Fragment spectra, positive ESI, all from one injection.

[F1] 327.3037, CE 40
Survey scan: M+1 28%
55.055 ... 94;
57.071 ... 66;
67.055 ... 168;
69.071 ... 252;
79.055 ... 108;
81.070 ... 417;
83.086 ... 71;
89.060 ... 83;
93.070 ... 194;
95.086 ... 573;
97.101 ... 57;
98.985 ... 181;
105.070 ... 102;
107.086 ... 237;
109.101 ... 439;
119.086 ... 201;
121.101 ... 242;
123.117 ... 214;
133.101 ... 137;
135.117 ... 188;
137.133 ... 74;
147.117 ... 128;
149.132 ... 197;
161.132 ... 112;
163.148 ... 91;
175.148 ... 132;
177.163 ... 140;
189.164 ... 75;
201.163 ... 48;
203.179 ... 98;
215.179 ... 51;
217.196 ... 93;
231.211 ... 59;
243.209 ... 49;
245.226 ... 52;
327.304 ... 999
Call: The ion is C24H39+. (p = 0.92). Retention time: 14.8 min.

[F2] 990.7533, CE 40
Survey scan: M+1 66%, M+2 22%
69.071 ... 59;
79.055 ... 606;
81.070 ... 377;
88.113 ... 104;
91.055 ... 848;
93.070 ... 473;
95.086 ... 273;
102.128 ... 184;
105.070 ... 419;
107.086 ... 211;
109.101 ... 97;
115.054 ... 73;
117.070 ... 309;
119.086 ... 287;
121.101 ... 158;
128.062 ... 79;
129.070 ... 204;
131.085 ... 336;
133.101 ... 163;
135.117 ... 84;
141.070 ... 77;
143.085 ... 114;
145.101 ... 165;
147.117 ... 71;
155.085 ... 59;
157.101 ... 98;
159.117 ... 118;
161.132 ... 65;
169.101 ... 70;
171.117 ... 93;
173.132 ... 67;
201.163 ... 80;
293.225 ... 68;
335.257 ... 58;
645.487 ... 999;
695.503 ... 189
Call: Fragments: 645.487 C43H65O4+, 105.070 C8H9+, 93.070 C7H9+, 91.055 C7H7+, 81.070 C6H9+, 79.055 C6H7+. The ion is C65H100NO6+. Class: Glycerolipids. (p = 0.99). Retention time: 14.8 min.

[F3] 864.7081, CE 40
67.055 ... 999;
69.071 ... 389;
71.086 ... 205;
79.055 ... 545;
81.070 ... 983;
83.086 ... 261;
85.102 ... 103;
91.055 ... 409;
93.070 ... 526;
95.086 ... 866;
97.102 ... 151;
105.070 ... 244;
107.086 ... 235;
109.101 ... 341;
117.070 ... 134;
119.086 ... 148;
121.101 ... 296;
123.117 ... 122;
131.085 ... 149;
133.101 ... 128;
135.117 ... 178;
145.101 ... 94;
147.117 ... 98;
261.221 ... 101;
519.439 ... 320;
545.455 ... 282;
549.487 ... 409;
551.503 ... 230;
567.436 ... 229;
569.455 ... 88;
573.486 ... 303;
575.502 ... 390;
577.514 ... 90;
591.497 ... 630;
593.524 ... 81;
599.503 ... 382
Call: Tentative composition C55H94NO6+. Retention time: 14.9 min.

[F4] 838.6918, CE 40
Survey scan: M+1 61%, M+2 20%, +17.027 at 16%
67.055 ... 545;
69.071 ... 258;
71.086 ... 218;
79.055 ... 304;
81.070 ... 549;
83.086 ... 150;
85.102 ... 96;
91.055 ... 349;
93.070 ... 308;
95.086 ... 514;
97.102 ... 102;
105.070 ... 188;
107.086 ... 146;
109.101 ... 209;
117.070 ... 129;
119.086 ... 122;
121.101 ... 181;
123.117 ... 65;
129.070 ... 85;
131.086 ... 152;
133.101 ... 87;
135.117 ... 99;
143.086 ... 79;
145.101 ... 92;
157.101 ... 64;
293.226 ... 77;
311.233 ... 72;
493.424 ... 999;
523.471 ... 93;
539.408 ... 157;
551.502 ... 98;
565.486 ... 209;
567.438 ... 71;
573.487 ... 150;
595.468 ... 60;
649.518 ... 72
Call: Peaks explained: 95.086 C7H11+, 93.070 C7H9+, 91.055 C7H7+, 81.070 C6H9+, 79.055 C6H7+, 67.055 C5H7+. [M+NH4]+ of TG 50:7, C53H88O6 (rule-based lipid annotation). Retention time: 14.9 min.

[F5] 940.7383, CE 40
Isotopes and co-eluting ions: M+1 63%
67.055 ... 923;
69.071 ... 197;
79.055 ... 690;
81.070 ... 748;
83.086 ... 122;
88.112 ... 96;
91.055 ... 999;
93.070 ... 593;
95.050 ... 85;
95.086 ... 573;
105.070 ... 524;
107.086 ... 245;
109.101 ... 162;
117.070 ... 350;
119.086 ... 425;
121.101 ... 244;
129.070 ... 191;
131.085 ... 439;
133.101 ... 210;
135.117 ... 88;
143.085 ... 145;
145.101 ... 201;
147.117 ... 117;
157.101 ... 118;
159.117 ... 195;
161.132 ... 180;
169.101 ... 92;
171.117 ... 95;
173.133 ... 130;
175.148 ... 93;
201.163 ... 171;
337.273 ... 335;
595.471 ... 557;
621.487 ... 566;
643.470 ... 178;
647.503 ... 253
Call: Fragment formulas: 91.055 C7H7+, 81.070 C6H9+, 67.055 C5H7+. [M+NH4]+ of TG 58:12, C61H94O6 (rule-based lipid annotation). Retention time: 14.9 min.

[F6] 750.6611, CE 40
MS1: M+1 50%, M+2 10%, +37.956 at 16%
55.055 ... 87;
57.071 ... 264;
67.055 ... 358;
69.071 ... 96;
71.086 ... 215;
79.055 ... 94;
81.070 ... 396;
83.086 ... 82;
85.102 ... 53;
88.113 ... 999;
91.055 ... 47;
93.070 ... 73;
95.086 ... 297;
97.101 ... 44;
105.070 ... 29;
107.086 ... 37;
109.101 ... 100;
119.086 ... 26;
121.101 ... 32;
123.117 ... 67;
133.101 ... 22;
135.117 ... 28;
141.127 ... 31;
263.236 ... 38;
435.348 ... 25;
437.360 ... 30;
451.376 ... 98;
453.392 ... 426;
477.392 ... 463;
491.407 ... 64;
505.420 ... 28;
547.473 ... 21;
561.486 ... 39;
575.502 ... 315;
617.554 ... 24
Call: Main product ions: 575.502 C37H67O4+, 81.070 C6H9+, 67.055 C5H7+. The ion is C46H88NO6+. Class: Glycerolipids. (p = 0.96). Retention time: 14.9 min.

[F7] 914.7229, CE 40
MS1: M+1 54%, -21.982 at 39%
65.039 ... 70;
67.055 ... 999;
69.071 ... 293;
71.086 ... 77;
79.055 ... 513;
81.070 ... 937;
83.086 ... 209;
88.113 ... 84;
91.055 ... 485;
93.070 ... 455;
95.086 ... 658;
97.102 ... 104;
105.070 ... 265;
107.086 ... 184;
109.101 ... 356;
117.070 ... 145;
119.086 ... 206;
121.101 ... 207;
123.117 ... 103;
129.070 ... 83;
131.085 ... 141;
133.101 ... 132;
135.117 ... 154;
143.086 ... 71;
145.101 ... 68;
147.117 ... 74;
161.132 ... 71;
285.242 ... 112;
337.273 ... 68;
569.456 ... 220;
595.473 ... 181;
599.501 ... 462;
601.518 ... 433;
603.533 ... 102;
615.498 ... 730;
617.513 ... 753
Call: Peaks explained: 617.513 C39H69O5+, 81.070 C6H9+, 67.055 C5H7+. Tentative composition C59H96NO6+. Retention time: 14.9 min.

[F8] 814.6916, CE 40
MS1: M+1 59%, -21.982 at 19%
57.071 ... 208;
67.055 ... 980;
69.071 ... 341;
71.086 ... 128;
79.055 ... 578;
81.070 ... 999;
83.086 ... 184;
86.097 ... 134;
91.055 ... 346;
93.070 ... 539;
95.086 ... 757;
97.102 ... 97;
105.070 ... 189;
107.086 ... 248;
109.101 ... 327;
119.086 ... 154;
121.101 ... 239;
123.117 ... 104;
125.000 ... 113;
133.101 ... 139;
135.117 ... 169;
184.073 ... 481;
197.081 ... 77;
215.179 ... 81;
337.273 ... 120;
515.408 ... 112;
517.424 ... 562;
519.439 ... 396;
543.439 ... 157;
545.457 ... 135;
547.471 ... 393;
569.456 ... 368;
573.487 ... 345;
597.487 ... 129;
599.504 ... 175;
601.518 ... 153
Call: Level 4: C51H92NO6+. Retention time: 14.9 min.

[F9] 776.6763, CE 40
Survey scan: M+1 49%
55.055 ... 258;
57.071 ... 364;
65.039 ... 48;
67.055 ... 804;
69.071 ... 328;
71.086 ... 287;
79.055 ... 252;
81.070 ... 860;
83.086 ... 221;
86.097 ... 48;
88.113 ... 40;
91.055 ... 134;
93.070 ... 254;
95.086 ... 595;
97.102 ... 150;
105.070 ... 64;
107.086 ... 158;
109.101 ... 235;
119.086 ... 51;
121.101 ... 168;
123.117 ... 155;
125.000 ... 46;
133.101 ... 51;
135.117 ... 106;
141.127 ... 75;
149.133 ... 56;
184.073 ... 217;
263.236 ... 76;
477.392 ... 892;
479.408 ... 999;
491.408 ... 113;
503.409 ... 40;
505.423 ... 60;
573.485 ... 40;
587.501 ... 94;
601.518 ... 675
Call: Level 3: TG 45:3 | C48H86O6 | [M+NH4]+. Sum composition; the individual chains are not resolved. Retention time: 14.9 min.

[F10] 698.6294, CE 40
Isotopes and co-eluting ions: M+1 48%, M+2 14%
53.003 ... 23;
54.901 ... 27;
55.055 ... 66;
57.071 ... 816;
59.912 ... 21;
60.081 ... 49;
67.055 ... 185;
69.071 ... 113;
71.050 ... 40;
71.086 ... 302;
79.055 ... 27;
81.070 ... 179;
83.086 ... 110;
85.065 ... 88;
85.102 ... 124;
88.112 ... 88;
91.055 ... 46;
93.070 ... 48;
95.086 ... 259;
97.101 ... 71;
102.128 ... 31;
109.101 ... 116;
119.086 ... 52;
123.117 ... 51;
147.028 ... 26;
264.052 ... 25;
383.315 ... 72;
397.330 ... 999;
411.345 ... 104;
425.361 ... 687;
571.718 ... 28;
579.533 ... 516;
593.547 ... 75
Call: Fragments: 579.533 C37H71O4+, 397.330 C24H45O4+, 71.086 C5H11+, 57.071 C4H9+. Tentative composition C42H84NO6+. Retention time: 15.0 min.

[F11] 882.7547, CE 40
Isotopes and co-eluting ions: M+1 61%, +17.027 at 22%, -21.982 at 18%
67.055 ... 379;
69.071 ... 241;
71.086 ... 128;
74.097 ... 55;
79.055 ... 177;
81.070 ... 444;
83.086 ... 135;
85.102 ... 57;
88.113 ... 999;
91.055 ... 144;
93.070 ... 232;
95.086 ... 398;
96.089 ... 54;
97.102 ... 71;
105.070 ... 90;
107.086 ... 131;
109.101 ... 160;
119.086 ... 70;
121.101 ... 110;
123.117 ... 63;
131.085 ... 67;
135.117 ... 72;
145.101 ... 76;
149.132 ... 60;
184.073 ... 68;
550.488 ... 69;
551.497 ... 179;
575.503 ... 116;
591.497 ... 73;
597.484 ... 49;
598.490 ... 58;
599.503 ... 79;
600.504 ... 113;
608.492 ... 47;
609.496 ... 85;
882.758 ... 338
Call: The ion is C56H100NO6+. Class: Glycerolipids. (p = 1.00). Retention time: 15.0 min.

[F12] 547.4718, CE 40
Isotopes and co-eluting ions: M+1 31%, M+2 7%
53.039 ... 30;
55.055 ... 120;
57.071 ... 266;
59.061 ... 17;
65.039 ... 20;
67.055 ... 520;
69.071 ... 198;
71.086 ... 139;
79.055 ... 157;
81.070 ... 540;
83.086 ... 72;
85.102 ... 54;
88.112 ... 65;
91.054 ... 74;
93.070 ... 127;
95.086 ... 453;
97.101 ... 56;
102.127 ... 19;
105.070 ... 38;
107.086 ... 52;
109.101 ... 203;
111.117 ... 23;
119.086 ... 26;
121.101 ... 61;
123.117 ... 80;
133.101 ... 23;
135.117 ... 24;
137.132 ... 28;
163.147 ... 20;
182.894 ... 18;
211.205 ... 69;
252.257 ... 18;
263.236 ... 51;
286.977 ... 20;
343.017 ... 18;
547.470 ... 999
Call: Likely formula C35H64O5 ([M+H-H2O]+, ion C35H63O4+). Class: Glycerolipids. (p = 0.92). Retention time: 15.0 min.

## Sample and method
Organism or sample type: Mus musculus
Instrument: Thermo Q Exactive Plus Orbitrap
Study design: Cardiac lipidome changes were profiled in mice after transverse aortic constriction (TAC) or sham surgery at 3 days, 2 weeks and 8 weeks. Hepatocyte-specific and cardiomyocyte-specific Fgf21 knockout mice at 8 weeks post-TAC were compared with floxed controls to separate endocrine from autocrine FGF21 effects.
Method: positive ion mode, reversed phase C18
Time: 2 weeks post-surgery
Material: heart
Genotype: Fgf21 floxed control (wild type)
Treatment: sham surgery (control)
Study: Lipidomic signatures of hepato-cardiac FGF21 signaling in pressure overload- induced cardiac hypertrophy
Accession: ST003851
